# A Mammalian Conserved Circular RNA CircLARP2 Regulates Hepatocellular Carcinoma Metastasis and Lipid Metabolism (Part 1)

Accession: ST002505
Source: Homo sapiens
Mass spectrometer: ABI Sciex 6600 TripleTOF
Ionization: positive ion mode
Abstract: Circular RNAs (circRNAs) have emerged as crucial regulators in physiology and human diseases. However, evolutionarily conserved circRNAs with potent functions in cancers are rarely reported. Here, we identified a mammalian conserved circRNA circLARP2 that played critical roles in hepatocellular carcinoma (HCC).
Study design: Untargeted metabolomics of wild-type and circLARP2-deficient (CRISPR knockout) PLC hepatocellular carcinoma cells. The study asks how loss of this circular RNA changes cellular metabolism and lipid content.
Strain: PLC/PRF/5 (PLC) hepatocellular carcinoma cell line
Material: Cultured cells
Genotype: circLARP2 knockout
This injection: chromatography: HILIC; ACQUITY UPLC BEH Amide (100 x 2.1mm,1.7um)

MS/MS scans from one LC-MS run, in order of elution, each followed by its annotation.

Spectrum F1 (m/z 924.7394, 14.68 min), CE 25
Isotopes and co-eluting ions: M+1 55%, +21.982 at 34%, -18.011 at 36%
m/z: 86.0968 i: 39
m/z: 124.9999 i: 13
m/z: 184.0728 i: 999 ion: C5H15NO4P+
m/z: 856.6246 i: 11
m/z: 924.7448 i: 81 ion: precursor
Interpretation: Lipid PC 46:3 (C54H102NO8P, [M+H]+); chains and positions are not fixed. (p = 0.97)

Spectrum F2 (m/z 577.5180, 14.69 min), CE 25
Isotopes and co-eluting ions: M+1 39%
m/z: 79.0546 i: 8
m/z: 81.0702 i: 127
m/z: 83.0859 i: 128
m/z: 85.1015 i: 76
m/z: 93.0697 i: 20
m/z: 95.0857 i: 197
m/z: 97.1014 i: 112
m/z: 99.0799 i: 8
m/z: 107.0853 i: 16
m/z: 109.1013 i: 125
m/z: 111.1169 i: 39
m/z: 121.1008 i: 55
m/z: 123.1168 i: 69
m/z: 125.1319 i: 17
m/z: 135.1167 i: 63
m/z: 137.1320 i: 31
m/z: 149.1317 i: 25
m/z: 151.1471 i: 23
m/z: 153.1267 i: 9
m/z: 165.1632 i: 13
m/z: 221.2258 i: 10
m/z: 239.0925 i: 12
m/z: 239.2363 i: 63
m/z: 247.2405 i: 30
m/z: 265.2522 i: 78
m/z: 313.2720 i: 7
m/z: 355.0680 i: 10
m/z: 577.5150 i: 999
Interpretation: Unassigned.

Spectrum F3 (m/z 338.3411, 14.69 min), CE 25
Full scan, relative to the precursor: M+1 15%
m/z: 81.0703 i: 92 ion: C6H9+
m/z: 83.0859 i: 169 ion: C6H11+
m/z: 85.1017 i: 48 ion: C6H13+
m/z: 93.0700 i: 31 ion: C7H9+
m/z: 95.0858 i: 127 ion: C7H11+
m/z: 97.1013 i: 191 ion: C7H13+
m/z: 100.0756 i: 44 ion: C5H10NO+
m/z: 109.1012 i: 101 ion: C8H13+
m/z: 111.0810 i: 51 ion: C7H11O+
m/z: 111.1169 i: 101 ion: C8H15+
m/z: 114.0913 i: 69 ion: C6H12NO+
m/z: 121.1012 i: 89 ion: C9H13+
m/z: 123.1167 i: 68 ion: C9H15+
m/z: 125.0957 i: 39 ion: C8H13O+
m/z: 125.1327 i: 51 ion: C9H17+
m/z: 128.1067 i: 57 ion: C7H14NO+
m/z: 135.1164 i: 90 ion: C10H15+
m/z: 137.1319 i: 45 ion: C10H17+
m/z: 142.1220 i: 40 ion: C8H16NO+
m/z: 149.1324 i: 80 ion: C11H17+
m/z: 156.1381 i: 34 ion: C9H18NO+
m/z: 163.1472 i: 58
m/z: 170.1537 i: 29 ion: C10H20NO+
m/z: 177.1630 i: 40 ion: C13H21+
m/z: 226.2153 i: 30
m/z: 303.3039 i: 206 ion: C22H39+ (loss of H2O + NH3)
m/z: 321.3145 i: 243 ion: C22H41O+ (loss of NH3)
m/z: 338.3408 i: 999 ion: precursor
Interpretation: Likely formula C22H43NO ([M+H]+, ion C22H44NO+). Likely class: Fatty Acyls. (p = 0.98)
